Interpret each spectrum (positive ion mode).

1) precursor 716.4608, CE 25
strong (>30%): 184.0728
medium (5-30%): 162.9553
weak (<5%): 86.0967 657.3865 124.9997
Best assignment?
Lipid PC 28:0 (C36H72NO8P, [M+K]+); chains and positions are not fixed. This ion alone may not settle the call. RT 8.0 min.

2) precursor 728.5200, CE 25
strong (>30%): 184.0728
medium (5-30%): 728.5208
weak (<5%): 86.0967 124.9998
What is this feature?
Lipid PC 32:3 (C40H74NO8P, [M+H]+); chains and positions are not fixed. RT 7.9 min.

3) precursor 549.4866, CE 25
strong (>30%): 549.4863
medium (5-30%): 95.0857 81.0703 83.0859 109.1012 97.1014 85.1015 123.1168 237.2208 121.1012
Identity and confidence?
Composition C35H65O4+; not identified further. Likely class: Glycerolipids. RT 8.1 min.

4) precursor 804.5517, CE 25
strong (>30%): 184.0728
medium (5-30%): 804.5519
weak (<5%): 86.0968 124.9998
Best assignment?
Lipid PC 38:7 (C46H78NO8P, [M+H]+); chains and positions are not fixed. RT 8.1 min.

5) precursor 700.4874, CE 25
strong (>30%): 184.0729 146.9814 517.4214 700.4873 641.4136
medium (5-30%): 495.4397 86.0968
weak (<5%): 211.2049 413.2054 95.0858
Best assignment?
Composition C36H72NNaO8P+; not identified further. Likely class: Glycerophospholipids. RT 8.1 min.

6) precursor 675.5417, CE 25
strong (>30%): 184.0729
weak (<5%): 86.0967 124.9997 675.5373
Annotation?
Ion C37H76N2O6P+, likely [M+H]+ of C37H75N2O6P; structure open. RT 8.1 min.

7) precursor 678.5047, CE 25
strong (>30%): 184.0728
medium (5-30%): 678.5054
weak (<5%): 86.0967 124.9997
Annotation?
Ion C36H73NO8P+, likely [M+H]+ of C36H72NO8P; structure open. Likely class: Glycerophospholipids. RT 8.1 min.

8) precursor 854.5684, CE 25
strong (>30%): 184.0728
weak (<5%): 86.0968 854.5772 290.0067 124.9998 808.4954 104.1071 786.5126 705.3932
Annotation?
Level 3: PC 42:10 | C50H80NO8P | [M+H]+. Only the total of carbons and double bonds is known. RT 7.9 min.

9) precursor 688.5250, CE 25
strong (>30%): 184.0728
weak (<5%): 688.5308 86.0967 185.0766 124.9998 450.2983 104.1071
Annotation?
[M+H]+ of PC O-30:2, C38H74NO7P (rule-based lipid annotation). Only the total of carbons and double bonds is known. RT 7.9 min.

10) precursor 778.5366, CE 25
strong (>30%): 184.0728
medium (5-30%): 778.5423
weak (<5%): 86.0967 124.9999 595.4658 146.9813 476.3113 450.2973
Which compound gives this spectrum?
[M+H]+ of PC 36:6, C44H76NO8P (rule-based lipid annotation). Sum composition; the individual chains are not resolved. RT 8.1 min.

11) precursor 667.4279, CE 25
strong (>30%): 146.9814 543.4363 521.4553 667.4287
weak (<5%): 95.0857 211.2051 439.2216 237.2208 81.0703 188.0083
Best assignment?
Not annotated. RT 8.1 min.

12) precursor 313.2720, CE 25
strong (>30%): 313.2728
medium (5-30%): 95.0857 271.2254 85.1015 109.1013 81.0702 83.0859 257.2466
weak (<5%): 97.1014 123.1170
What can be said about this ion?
Composition C19H37O3+; not identified further. Possibly formed in the source. RT 7.9 min.

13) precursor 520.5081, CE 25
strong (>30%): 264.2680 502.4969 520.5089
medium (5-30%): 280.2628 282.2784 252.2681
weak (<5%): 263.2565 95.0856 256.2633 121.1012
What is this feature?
Composition C34H66NO2+; not identified further. Likely class: Sphingolipids. RT 8.0 min.

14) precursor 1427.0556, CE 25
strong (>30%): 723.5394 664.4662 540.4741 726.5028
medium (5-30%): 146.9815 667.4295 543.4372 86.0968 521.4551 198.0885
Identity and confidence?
Unassigned. RT 8.1 min.

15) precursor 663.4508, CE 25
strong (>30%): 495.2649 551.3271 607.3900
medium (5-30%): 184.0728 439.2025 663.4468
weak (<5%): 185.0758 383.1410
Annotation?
[M+H]+ of Tris(2,4-di-tert-butylphenyl)phosphate (C42H63O4P); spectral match. CC(C)(C)c1ccc(OP(=O)(Oc2ccc(C(C)(C)C)cc2C(C)(C)C)Oc2ccc(C(C)(C)C)cc2C(C)(C)C)c(C(C)(C)C)c1. (Organic phosphoric acids and derivatives). RT 8.1 min.

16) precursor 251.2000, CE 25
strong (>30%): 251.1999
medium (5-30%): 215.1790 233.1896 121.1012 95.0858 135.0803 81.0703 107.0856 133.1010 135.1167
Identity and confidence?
Composition C16H27O2+; not identified further. RT 8.1 min.

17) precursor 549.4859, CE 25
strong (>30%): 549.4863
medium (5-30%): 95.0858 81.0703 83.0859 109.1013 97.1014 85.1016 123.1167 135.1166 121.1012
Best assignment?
Composition C35H65O4+; not identified further. Likely class: Glycerolipids. RT 8.0 min.

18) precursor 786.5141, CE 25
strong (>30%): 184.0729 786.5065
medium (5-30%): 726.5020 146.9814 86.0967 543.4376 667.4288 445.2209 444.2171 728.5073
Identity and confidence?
Unassigned. RT 8.1 min.

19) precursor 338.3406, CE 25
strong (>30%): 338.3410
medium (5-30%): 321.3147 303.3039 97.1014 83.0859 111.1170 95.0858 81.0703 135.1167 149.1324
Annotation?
Ion C22H44NO+, likely [M+H]+ of C22H43NO; structure open. Likely class: Fatty Acyls. RT 8.0 min.

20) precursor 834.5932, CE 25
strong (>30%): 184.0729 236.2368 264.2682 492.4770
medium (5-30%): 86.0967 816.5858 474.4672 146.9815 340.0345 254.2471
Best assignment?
No confident match or formula. RT 8.0 min.

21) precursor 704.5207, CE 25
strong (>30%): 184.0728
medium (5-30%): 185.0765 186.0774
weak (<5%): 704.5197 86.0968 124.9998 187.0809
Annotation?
Level 3: PC 30:1 | C38H74NO8P | [M+H]+. RT 8.0 min.

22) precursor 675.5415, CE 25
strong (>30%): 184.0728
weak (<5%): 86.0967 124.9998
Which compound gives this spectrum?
Ion C37H76N2O6P+, likely [M+H]+ of C37H75N2O6P; structure open. RT 7.9 min.

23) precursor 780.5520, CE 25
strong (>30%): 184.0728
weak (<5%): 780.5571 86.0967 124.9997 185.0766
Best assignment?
Ion C44H79NO8P+, likely [M+H]+ of C44H78NO8P; structure open. Likely class: Glycerophospholipids. RT 8.1 min.

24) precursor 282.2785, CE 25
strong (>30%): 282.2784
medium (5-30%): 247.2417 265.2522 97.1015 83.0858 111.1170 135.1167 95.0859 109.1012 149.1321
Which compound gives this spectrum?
Composition C18H36NO+; not identified further. Likely class: Fatty Acyls. Possibly formed in the source. RT 8.0 min.

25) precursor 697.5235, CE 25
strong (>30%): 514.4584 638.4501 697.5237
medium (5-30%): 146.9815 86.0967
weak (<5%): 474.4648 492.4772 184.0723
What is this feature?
Lipid SM 32:1;O2 (C37H75N2O6P, [M+Na]+); chains and positions are not fixed. RT 8.0 min.

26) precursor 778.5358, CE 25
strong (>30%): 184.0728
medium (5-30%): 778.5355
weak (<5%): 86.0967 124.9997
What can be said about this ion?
Ion C44H77NO8P+, likely [M+H]+ of C44H76NO8P; structure open. Likely class: Glycerophospholipids. RT 8.0 min.

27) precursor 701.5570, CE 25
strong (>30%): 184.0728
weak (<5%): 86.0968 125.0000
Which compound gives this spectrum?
Ion C39H78N2O6P+, likely [M+H]+ of C39H77N2O6P; structure open. Likely class: Sphingolipids. RT 8.1 min.

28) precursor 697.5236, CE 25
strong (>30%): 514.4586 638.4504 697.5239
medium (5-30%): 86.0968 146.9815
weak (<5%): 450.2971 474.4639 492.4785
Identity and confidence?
Lipid SM 32:1;O2 (C37H75N2O6P, [M+Na]+); chains and positions are not fixed. RT 7.9 min.

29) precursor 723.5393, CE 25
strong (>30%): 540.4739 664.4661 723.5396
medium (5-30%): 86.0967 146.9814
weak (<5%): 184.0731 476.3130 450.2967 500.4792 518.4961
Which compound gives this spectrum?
Lipid SM 34:2;O2 (C39H77N2O6P, [M+Na]+); chains and positions are not fixed. RT 8.1 min.

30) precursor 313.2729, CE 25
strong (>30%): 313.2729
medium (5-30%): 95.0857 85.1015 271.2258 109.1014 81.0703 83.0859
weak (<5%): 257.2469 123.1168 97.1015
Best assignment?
Composition C19H37O3+; not identified further. Possibly formed in the source. RT 8.1 min.

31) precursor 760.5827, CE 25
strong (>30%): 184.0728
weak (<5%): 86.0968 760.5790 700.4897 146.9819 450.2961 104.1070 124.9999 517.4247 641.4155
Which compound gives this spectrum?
Ion C42H83NO8P+, likely [M+H]+ of C42H82NO8P; structure open. Likely class: Glycerophospholipids. RT 8.0 min.

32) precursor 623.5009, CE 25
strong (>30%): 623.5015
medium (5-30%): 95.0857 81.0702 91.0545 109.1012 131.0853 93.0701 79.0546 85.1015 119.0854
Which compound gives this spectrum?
Ion C41H67O4+, likely [M+H-H2O]+ of C41H68O5; structure open. Likely class: Glycerolipids. RT 8.0 min.

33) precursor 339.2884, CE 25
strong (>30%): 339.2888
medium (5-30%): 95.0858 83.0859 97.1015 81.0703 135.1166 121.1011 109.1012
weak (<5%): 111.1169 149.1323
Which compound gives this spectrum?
Composition C21H39O3+; not identified further. Likely class: Glycerolipids. Possibly formed in the source. RT 8.1 min.

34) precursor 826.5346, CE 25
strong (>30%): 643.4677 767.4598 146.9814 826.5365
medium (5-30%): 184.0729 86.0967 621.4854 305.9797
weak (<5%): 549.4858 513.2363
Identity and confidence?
Ion C46H78NNaO8P+, likely [M+Na]+ of C46H78NO8P; structure open. Likely class: Glycerophospholipids. RT 8.1 min.

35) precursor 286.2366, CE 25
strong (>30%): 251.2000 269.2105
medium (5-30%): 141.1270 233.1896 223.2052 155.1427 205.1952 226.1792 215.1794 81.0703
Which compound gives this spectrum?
Ion C16H32NO3+, likely [M+NH4]+ of C16H28O3; structure open. RT 8.1 min.

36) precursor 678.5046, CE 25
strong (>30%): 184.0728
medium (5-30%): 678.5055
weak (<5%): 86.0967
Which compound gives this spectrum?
Ion C36H73NO8P+, likely [M+H]+ of C36H72NO8P; structure open. Likely class: Glycerophospholipids. RT 8.0 min.

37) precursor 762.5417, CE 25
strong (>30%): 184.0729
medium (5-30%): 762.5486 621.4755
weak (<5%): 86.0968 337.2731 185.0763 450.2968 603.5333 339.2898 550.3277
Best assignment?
ether phosphatidylcholine; PC O-36:7; C44H76NO7P; [M+H]+. Only the total of carbons and double bonds is known. RT 8.1 min.

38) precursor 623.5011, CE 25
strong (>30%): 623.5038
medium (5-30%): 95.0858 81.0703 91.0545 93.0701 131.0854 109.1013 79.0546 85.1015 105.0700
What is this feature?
Ion C41H67O4+, likely [M+H-H2O]+ of C41H68O5; structure open. Likely class: Glycerolipids. RT 8.1 min.

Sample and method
Source: Homo sapiens
MS platform: ABI Sciex 6600 TripleTOF
Study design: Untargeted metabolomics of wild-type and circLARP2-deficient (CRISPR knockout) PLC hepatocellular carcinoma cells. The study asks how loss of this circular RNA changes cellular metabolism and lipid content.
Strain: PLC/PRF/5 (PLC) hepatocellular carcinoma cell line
Material: Cultured cells
Genotype: wild type
Sample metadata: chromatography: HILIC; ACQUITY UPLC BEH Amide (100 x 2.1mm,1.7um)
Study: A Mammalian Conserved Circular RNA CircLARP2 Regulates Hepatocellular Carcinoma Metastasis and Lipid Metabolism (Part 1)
